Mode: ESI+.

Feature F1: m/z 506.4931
56.0500 17
57.0704 14
60.0449 13
67.0547 18
81.0702 20
82.0654 51 C5H8N+
93.0700 15
95.0857 23
121.1012 13
236.2375 28
238.2531 98 C16H32N+
239.2568 13
250.2531 999 C17H32N+
251.2565 170
252.2684 13
256.2637 17
264.2686 144 C18H34N+
265.2721 26
268.2635 101 C17H34NO+
269.2668 21
282.2791 15
506.4937 37 C33H64NO2+ precursor
Result: C33H64NO2+; most likely C33H65NO3 as [M+H-H2O]+. No structure assigned. Likely class: Sphingolipids. Observed at 402 s.

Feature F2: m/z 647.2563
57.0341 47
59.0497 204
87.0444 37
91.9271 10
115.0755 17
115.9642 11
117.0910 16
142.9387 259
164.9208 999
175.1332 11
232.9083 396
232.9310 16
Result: Unknown. Observed at 455 s.

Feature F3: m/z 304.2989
58.0657 178 C3H8N+
59.0609 11
59.0687 12
59.9115 9
91.0544 464 C7H7+
92.0576 11
100.9433 11
101.0707 21
113.0598 138
123.9625 12
212.2372 273 C14H30N+ loss of C7H8
213.2414 19
239.0031 13
304.2994 999 C21H38N+ precursor
Result: Benzododecinium, CCCCCCCCCCCC[N+](C)(C)Cc1ccccc1 or a close isomer (C21H38N, [M]+). Likely class: Benzene and substituted derivatives. Observed at 446 s.
Structure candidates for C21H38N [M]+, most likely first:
  Benzododecinium, CCCCCCCCCCCC[N+](C)(C)Cc1ccccc1: 0.98
  none of these: 0.02

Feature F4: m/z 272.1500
91.9277 6
107.0602 7
124.0870 50 C6H10N3+ loss of C8H8N2O
135.0031 6
148.0764 6
148.0870 36 C8H10N3+ loss of C6H8N2O
149.0716 57 C8H9N2O+ loss of C6H9N3
150.1029 7
162.9977 8
184.8879 7
189.1140 8
213.1136 12
230.1403 434 C12H16N5+ loss of C2H2O
231.1242 219 C12H15N4O+ loss of C2H3N
231.1436 41
232.0694 99
232.1273 31
254.2473 13
272.1505 999 C14H18N5O+ precursor
Result: Ion formula C14H18N5O+; adduct and structure open. Another ion of the same compound would help confirm this. Observed at 459 s.

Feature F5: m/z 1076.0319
60.0449 11
81.0701 13
82.0653 25
95.0857 12
121.1013 10
236.2374 34
252.2686 98 C17H34N+
253.2720 13
256.2635 18
264.2685 999 C18H34N+
265.2720 129
282.2788 113 C18H36NO+
283.2821 15
502.4987 28
520.5090 159
521.5127 43
Result: Ion formula C68H135N2O6+; adduct and structure open. Likely class: Sphingolipids. Observed at 420 s.

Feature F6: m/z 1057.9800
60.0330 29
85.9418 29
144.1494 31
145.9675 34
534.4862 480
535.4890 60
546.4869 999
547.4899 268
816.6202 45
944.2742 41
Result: No annotation. Observed at 404 s.

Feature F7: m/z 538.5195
56.0500 15
57.0704 11
60.0449 12
67.0547 15
79.0545 10
81.0702 16
82.0654 45 C5H8N+
93.0701 12
95.0856 20
121.1012 11
236.2375 35
252.2687 99 C17H34N+
253.2719 16
256.2637 19
264.2686 999 C18H34N+
265.2720 179
282.2789 107 C18H36NO+
283.2823 21
502.4989 13
520.5091 44 C34H66NO2+ loss of H2O
521.5130 19
Result: Fragments are those of a ceramide. Mass fits Cer 18:1;O2/16:0, C34H67NO3, as [M+H]+. Observed at 421 s.

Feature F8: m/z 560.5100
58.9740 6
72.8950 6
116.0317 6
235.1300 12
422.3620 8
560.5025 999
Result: Unassigned. Observed at 405 s.

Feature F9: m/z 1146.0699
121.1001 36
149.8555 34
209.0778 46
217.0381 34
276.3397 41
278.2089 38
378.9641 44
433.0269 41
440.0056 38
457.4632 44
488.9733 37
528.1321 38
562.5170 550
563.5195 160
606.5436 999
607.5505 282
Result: Unassigned. Observed at 446 s.

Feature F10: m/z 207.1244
58.0655 20
59.0607 24
83.0606 172 C4H7N2+ loss of C6H8N2O
84.0447 29
107.0607 33
115.9642 41
124.0871 249 C6H10N3+ loss of C4H5NO
125.0709 41 C6H9N2O+ loss of C4H6N2
147.0921 18
148.0870 231 C8H10N3+ loss of C2H5NO
149.0599 18
149.0712 94 C8H9N2O+ loss of C2H6N2
150.0658 31
164.1190 18
165.0770 20
165.1138 999 C8H13N4+ loss of C2H2O
166.0977 337 C8H12N3O+ loss of C2H3N
166.1190 78
167.0807 37
190.0978 91 C10H12N3O+ loss of NH3
191.0941 18
207.1245 346 C10H15N4O+ precursor
Result: Ion formula C10H15N4O+; adduct and structure open. Observed at 431 s.

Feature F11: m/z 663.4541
57.0339 23
57.0704 289
59.0497 115
87.0441 37
115.0757 20
117.0913 20
147.1170 28
251.0464 24
307.1088 14
327.0780 243 C18H16O4P+
328.0808 29
383.1412 437 C22H24O4P+
384.1445 86
439.2037 592 C26H32O4P+
440.2075 155
495.2664 999 C30H40O4P+ loss of C12H24
496.2696 304
551.3290 514 C34H48O4P+ loss of C8H16
552.3321 176
607.3914 267 C38H56O4P+ loss of C4H8
608.3954 117
663.4529 50 C42H64O4P+ precursor
Result: Tris(2,4-di-tert-butylphenyl)phosphate, C42H63O4P, [M+H]+, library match (level 2). SMILES CC(C)(C)c1ccc(OP(=O)(Oc2ccc(C(C)(C)C)cc2C(C)(C)C)Oc2ccc(C(C)(C)C)cc2C(C)(C)C)c(C(C)(C)C)c1. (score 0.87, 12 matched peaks). Observed at 433 s.

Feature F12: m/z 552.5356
56.0500 24
60.0449 18
67.0546 22
81.0701 26
82.0654 69 C5H8N+
93.0700 20
95.0857 29
121.1014 20
142.9387 336
236.2376 95 C16H30N+
238.2532 38
250.2530 412 C17H32N+
251.2566 59
252.2686 87 C17H34N+
253.2723 17
264.2685 999 C18H34N+
265.2719 179
268.2635 46 C17H34NO+
278.2841 55 C19H36N+
282.2787 109 C18H36NO+
534.5251 62 C35H68NO2+ loss of H2O
535.5282 24
Result: Lipid: Cer 35:1;O2 (C35H69NO3, [M+H]+). Observed at 445 s.

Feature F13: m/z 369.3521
57.0704 185 C4H9+
69.0703 209 C5H9+
71.0859 183 C5H11+
81.0701 499 C6H9+
83.0858 320 C6H11+
95.0856 619 C7H11+
97.1013 235 C7H13+
105.0700 170 C8H9+
107.0856 217 C8H11+
109.1013 615 C8H13+
119.0856 168 C9H11+
121.1012 241 C9H13+
123.1169 260 C9H15+
133.1013 239 C10H13+
135.1169 567 C10H15+
147.1169 904 C11H15+
149.1326 290 C11H17+
161.1326 710 C12H17+
175.1483 298 C13H19+ loss of C14H26
215.1797 171 C16H23+ loss of C11H22
243.2109 160 C18H27+ loss of C9H18
369.3520 999 C27H45+ precursor
Result: Ion formula C27H45+; adduct and structure open. Observed at 404 s.

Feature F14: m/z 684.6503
56.0500 55 C3H6N+
59.0497 70 C3H7O+
60.0449 933 C2H6NO+
69.0704 51 C5H9+
70.0656 36
81.0703 62 C6H9+
85.1013 51 C6H13+
86.0602 64 C4H8NO+
90.0551 58 C3H8NO2+
95.0857 78 C7H11+
109.1012 59 C8H13+
149.8722 36
252.2691 46 C17H34N+
264.2688 517 C18H34N+
265.2523 183 C18H33O+
270.2773 53
282.2789 999 C18H36NO+
283.2825 248
300.2888 260 C18H38NO2+
648.6283 85 C42H82NO3+ loss of 2 H2O
666.6378 315 C42H84NO4+ loss of H2O
667.6431 159
Result: Ion formula C42H86NO5+; adduct and structure open. Likely class: Sphingolipids. Observed at 413 s.

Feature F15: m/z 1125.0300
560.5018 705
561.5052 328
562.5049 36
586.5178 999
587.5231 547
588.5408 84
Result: Not annotated. Observed at 422 s.

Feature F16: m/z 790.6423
57.0704 69 C4H9+
60.0450 965 C2H6NO+
67.0547 57 C5H7+
69.0704 85 C5H9+
81.0700 57 C6H9+
83.0857 66 C6H11+
86.0603 80 C4H8NO+
95.0858 63 C7H11+
252.2682 159 C17H34N+
254.2476 64 C16H32NO+
264.2689 472 C18H34N+
265.2491 132
270.2792 70 C17H36NO+
282.2790 999 C18H36NO+
283.2828 157
300.2892 253 C18H38NO2+
328.3214 66 C20H42NO2+
592.5656 72 C38H74NO3+ loss of C6H14O7
593.5696 52 C42H73O+ loss of C2H15NO9
610.5784 581 C38H76NO4+ loss of C6H12O6
611.5822 227
628.5928 116 C38H78NO5+ loss of C6H10O5
Result: C44H88NO10+; most likely C44H87NO10 as [M+H]+. No structure assigned. Observed at 413 s.

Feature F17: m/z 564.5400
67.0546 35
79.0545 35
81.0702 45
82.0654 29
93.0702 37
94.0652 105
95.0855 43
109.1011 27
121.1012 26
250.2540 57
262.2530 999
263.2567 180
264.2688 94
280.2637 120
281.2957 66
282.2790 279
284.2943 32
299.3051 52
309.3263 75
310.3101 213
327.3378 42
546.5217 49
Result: Unknown. Observed at 439 s.

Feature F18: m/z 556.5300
55.0549 64 C4H7+
57.0705 66 C4H9+
60.0449 333 C2H6NO+
67.0547 133 C5H7+
69.0704 87 C5H9+
70.0656 89 C4H8N+
71.0860 57 C5H11+
81.0702 182 C6H9+
83.0857 145 C6H11+
87.0442 180 C4H7O2+
95.0857 214 C7H11+
97.1013 103 C7H13+
109.1013 125 C8H13+
254.2847 144 C17H36N+
266.2842 542 C18H36N+
267.2880 86
272.2588 149 C16H34NO2+
284.2944 526 C18H38NO+
285.2982 112
520.5092 78 C34H66NO2+ loss of 2 H2O
538.5200 999 C34H68NO3+ loss of H2O
539.5221 401
Result: C34H70NO4+; most likely C34H69NO4 as [M+H]+. No structure assigned. Likely class: Sphingolipids. Observed at 419 s.

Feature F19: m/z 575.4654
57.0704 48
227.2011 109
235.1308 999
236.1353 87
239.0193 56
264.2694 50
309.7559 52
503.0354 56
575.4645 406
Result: No confident match or formula. Observed at 412 s.

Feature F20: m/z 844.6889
60.0449 799 C2H6NO+
67.0547 70 C5H7+
69.0702 66 C5H9+
81.0701 113 C6H9+
83.0857 72 C6H11+
86.0602 103 C4H8NO+
95.0856 127 C7H11+
97.1013 63 C7H13+
109.1014 97 C8H13+
252.2690 112 C17H34N+
264.2685 518 C18H34N+
265.2489 122
265.2734 60
270.2795 64 C17H36NO+
282.2789 999 C18H36NO+
283.2823 162
300.2895 282 C18H38NO2+
301.2927 61
646.6130 83 C42H80NO3+ loss of C6H14O7
664.6243 377 C42H82NO4+ loss of C6H12O6
665.6290 167
682.6356 94 C42H84NO5+ loss of C6H10O5
Result: C48H94NO10+; most likely C48H93NO10 as [M+H]+. No structure assigned. Observed at 460 s.

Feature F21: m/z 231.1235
59.0610 15
83.0606 29 C4H7N2+ loss of C8H8N2O
87.9772 22
104.0083 29
107.0605 55 C6H7N2+ loss of C6H8N2O
109.0765 20 C6H9N2+ loss of C6H6N2O
124.0867 26 C6H10N3+ loss of C6H5NO
148.0870 126 C8H10N3+ loss of C4H5NO
149.0712 493 C8H9N2O+ loss of C4H6N2
150.0649 60
150.0759 32
162.9981 24
172.0877 23 C10H10N3+ loss of C2H5NO
173.1082 18
174.1034 20 C10H12N3+ loss of C2H3NO
188.1192 14
189.1137 222 C10H13N4+ loss of C2H2O
190.0973 345 C10H12N3O+ loss of C2H3N
190.1348 15
191.1041 24
213.1129 27 C12H13N4+ loss of H2O
231.1235 999 C12H15N4O+ precursor
Result: Ion formula C12H15N4O+; adduct and structure open. Observed at 461 s.

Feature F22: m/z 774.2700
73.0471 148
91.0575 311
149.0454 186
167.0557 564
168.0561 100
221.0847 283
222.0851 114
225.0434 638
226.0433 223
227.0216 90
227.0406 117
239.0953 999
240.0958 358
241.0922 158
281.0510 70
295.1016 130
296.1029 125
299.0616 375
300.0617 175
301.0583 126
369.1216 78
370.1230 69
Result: Unknown. Observed at 414 s.

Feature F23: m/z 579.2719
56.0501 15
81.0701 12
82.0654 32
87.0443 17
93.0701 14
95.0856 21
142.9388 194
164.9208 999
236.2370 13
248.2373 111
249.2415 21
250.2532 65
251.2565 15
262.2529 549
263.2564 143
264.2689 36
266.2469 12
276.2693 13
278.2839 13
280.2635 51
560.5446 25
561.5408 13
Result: No confident match or formula. Observed at 452 s.

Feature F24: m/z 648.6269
56.0500 11
57.0340 65 C3H5O+
59.0497 273 C3H7O+
59.0609 49
81.0703 16
82.0655 37
87.0442 35
95.0854 16
99.0806 11
115.0757 55 C6H11O2+
117.0912 44 C6H13O2+
164.9210 76
175.1328 19
232.9078 17
252.2686 97 C17H34N+
253.2712 11
255.2318 82 C16H31O2+
264.2685 999 C18H34N+
265.2721 154
282.2788 85 C18H36NO+
307.1871 15
630.6179 18
Result: Level 3: Cer 18:1;O2/24:1 | C42H81NO3 | [M+H]+. Observed at 426 s.

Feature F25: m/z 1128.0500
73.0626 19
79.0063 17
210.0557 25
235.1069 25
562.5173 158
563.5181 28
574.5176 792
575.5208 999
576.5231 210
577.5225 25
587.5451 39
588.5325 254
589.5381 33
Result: No confident match or formula. Observed at 448 s.

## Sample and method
Organism or sample type: Homo sapiens
Acquired on: Q Exactive
Time: day 1
Material: feces
Method: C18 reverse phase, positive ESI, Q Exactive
Extract: ethanol-water (9:1)
Keywords: SEED, untargeted metabolomics, fecal
